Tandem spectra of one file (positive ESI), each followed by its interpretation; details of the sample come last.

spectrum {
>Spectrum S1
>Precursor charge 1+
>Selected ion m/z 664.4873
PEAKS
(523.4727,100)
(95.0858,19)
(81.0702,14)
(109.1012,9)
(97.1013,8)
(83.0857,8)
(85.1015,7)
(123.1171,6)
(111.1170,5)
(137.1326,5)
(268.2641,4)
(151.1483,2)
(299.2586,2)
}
Ion formula C35H71NO8P+; adduct and structure open. Class: Glycerophospholipids. It comes off at 375 s.
Peak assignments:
  81.0702 C6H9+
  83.0857 C6H11+
  85.1015 C6H13+
  95.0858 C7H11+
  97.1013 C7H13+
  109.1012 C8H13+
  111.1170 C8H15+
  123.1171 C9H15+
  137.1326 C10H17+
  523.4727 C33H63O4+ loss of C2H8NO4P

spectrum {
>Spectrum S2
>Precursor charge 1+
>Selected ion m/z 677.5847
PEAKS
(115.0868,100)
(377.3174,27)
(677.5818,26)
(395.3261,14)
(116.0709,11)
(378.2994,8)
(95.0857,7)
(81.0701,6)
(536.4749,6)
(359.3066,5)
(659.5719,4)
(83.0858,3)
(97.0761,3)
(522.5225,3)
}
C41H77N2O5+; most likely C41H76N2O5 as [M+H]+. No structure assigned. Class: Carboxylic acids and derivatives. It comes off at 376 s.
Peak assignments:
  81.0701 C6H9+
  95.0857 C7H11+
  115.0868 C5H11N2O+
  116.0709 C5H10NO2+
  359.3066 C23H39N2O+
  377.3174 C23H41N2O2+
  378.2994 C23H40NO3+
  395.3261 C23H43N2O3+
  659.5719 C41H75N2O4+ loss of H2O
  677.5818 C41H77N2O5+ precursor
Possible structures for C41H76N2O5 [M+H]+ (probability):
  CCCCCCCCC=CCCCCCCCC(=O)OC(C=CCCCCCCCC)CCCCCCC(=O)NC(CCCN)C(=O)O (0.06)
  CCCCCCCCC=CCCCCCCCC(=O)OC(CCCCCC=CCCCCCCCC)CC(=O)NC(CCCN)C(=O)O (in silico) (0.05)
  not listed (0.89)

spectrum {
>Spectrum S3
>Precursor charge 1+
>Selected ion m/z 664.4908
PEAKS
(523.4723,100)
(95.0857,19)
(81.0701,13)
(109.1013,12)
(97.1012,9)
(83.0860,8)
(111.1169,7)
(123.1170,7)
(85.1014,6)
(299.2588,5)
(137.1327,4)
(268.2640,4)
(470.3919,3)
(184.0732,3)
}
[M+H]+ of PE 30:0, C35H70NO8P (rule-based lipid annotation). It comes off at 378 s.
Peak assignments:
  81.0701 C6H9+
  83.0860 C6H11+
  85.1014 C6H13+
  95.0857 C7H11+
  97.1012 C7H13+
  109.1013 C8H13+
  111.1169 C8H15+
  123.1170 C9H15+
  137.1327 C10H17+
  299.2588 C18H35O3+
  523.4723 C33H63O4+ loss of C2H8NO4P

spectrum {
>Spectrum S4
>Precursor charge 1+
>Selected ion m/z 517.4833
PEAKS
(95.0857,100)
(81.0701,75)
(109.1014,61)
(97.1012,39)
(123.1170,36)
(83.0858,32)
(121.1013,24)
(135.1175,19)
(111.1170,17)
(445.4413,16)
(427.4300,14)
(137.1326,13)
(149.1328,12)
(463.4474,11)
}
C31H65O5+; most likely C31H64O5 as [M+H]+. No structure assigned. Class: Fatty Acyls. It comes off at 379 s.
Peak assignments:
  81.0701 C6H9+
  83.0858 C6H11+
  95.0857 C7H11+
  97.1012 C7H13+
  109.1014 C8H13+
  111.1170 C8H15+
  121.1013 C9H13+
  123.1170 C9H15+
  135.1175 C10H15+
  137.1326 C10H17+
  149.1328 C11H17+
  427.4300 C31H55+ loss of H10O5
  445.4413 C31H57O+ loss of H8O4

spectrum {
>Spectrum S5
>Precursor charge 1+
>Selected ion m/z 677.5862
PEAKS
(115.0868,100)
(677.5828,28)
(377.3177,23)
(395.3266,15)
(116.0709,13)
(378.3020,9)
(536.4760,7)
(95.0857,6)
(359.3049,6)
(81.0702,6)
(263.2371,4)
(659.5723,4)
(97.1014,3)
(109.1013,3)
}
C41H77N2O5+; most likely C41H76N2O5 as [M+H]+. No structure assigned. Class: Carboxylic acids and derivatives. It comes off at 381 s.
Peak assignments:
  81.0702 C6H9+
  95.0857 C7H11+
  115.0868 C5H11N2O+
  116.0709 C5H10NO2+
  359.3049 C23H39N2O+
  377.3177 C23H41N2O2+
  378.3020 C23H40NO3+
  395.3266 C23H43N2O3+
  677.5828 C41H77N2O5+ precursor
Possible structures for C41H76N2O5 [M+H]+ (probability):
  CCCCCCCCC=CCCCCCCCC(=O)OC(C=CCCCCCCCC)CCCCCCC(=O)NC(CCCN)C(=O)O (0.06)
  CCCCCCCCC=CCCCCCCCC(=O)OC(CCCCCC=CCCCCCCCC)CC(=O)NC(CCCN)C(=O)O (in silico) (0.05)
  not listed (0.89)

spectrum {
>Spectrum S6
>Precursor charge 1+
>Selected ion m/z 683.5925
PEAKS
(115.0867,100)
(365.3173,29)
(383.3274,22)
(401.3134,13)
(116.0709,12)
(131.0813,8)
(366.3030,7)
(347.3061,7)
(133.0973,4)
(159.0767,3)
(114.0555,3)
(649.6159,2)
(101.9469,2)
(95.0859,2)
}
C40H79N2O6+; most likely C40H78N2O6 as [M+H]+. No structure assigned. Class: Carboxylic acids and derivatives. It comes off at 381 s.
Peak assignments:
  115.0867 C5H11N2O+
  116.0709 C5H10NO2+
  131.0813 C5H11N2O2+
  347.3061 C22H39N2O+
  365.3173 C22H41N2O2+
  383.3274 C22H43N2O3+

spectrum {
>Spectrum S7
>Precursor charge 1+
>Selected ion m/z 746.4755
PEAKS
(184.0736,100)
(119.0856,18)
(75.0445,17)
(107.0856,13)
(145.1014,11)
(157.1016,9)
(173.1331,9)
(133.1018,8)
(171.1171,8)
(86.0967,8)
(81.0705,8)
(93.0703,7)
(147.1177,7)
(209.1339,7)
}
phosphatidylcholine; PC 34:8; C42H68NO8P; [M+H]+. It comes off at 382 s.
Peak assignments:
  75.0445 C3H7O2+
  81.0705 C6H9+
  86.0967 C5H12N+
  93.0703 C7H9+
  107.0856 C8H11+
  119.0856 C9H11+
  133.1018 C10H13+
  145.1014 C11H13+
  147.1177 C11H15+
  157.1016 C12H13+
  171.1171 C13H15+
  173.1331 C13H17+
  184.0736 C5H15NO4P+
  209.1339 C16H17+

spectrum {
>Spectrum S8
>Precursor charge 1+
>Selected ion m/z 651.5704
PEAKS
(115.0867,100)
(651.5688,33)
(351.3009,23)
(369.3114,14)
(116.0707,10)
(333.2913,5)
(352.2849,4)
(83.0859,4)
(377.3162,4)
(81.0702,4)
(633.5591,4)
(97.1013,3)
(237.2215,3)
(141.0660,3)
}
C39H75N2O5+; most likely C39H74N2O5 as [M+H]+. No structure assigned. Class: Carboxylic acids and derivatives. It comes off at 383 s.
Peak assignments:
  83.0859 C6H11+
  115.0867 C5H11N2O+
  116.0707 C5H10NO2+
  333.2913 C21H37N2O+
  351.3009 C21H39N2O2+
  352.2849 C21H38NO3+
  369.3114 C21H41N2O3+
  651.5688 C39H75N2O5+ precursor
Possible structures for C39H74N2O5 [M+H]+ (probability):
  CCCCCCCCC=CCCCCCCCC(=O)OC(CCCCCCCCCCCCC)CC(=O)NC(CCCN)C(=O)O (in silico) (0.09)
  CCCCCCCCC=CCCCCCCCC(=O)OC(CCCCCCCC)CCCCCCC(=O)NC(CCCN)C(=O)O (0.07)
  not listed (0.84)

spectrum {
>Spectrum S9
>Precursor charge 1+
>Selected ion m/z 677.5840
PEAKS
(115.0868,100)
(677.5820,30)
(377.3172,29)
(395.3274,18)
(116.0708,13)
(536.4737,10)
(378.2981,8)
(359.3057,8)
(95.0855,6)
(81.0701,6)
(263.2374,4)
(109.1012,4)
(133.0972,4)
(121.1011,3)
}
C41H77N2O5+; most likely C41H76N2O5 as [M+H]+. No structure assigned. Class: Carboxylic acids and derivatives. It comes off at 386 s.
Peak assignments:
  81.0701 C6H9+
  95.0855 C7H11+
  115.0868 C5H11N2O+
  116.0708 C5H10NO2+
  263.2374 C18H31O+
  359.3057 C23H39N2O+
  377.3172 C23H41N2O2+
  395.3274 C23H43N2O3+
  677.5820 C41H77N2O5+ precursor
Possible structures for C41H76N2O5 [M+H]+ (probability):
  CCCCCCCCC=CCCCCCCCC(=O)OC(C=CCCCCCCCC)CCCCCCC(=O)NC(CCCN)C(=O)O (0.06)
  CCCCCCCCC=CCCCCCCCC(=O)OC(CCCCCC=CCCCCCCCC)CC(=O)NC(CCCN)C(=O)O (in silico) (0.05)
  not listed (0.89)

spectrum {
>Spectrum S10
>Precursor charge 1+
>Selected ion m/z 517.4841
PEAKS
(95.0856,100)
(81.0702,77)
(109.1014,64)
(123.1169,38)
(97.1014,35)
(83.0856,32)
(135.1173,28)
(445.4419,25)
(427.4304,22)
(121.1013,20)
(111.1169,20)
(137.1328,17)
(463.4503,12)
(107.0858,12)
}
C31H65O5+; most likely C31H64O5 as [M+H]+. No structure assigned. Class: Fatty Acyls. It comes off at 386 s.
Peak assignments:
  81.0702 C6H9+
  83.0856 C6H11+
  95.0856 C7H11+
  97.1014 C7H13+
  107.0858 C8H11+
  109.1014 C8H13+
  111.1169 C8H15+
  121.1013 C9H13+
  123.1169 C9H15+
  135.1173 C10H15+
  137.1328 C10H17+
  427.4304 C31H55+ loss of H10O5
  445.4419 C31H57O+ loss of H8O4
  463.4503 C31H59O2+ loss of 3 H2O

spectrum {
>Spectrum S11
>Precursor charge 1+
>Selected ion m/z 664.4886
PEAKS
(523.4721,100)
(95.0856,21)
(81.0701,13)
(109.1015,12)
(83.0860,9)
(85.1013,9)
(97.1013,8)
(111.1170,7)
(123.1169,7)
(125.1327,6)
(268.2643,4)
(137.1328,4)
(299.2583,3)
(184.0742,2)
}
Fragments are those of a phosphatidylethanolamine. Mass fits PE 30:0, C35H70NO8P, as [M+H]+. It comes off at 387 s.
Peak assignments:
  81.0701 C6H9+
  83.0860 C6H11+
  85.1013 C6H13+
  95.0856 C7H11+
  97.1013 C7H13+
  109.1015 C8H13+
  111.1170 C8H15+
  123.1169 C9H15+
  125.1327 C9H17+
  268.2643 C17H34NO+
  523.4721 C33H63O4+ loss of C2H8NO4P

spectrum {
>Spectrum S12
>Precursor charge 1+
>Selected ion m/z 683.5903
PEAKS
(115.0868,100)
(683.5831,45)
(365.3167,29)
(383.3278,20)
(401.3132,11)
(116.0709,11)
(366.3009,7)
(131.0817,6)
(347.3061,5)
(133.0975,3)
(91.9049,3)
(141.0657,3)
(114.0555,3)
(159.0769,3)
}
C40H79N2O6+; most likely C40H78N2O6 as [M+H]+. No structure assigned. Class: Carboxylic acids and derivatives. It comes off at 388 s.
Peak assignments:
  115.0868 C5H11N2O+
  116.0709 C5H10NO2+
  131.0817 C5H11N2O2+
  347.3061 C22H39N2O+
  365.3167 C22H41N2O2+
  366.3009 C22H40NO3+
  383.3278 C22H43N2O3+

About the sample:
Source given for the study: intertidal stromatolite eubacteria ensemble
Instrument: Q Exactive
Preparation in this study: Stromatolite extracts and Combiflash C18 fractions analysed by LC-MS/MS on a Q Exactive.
Material: stromatolite
Flag: 3
Setting: intertidal pool
Project: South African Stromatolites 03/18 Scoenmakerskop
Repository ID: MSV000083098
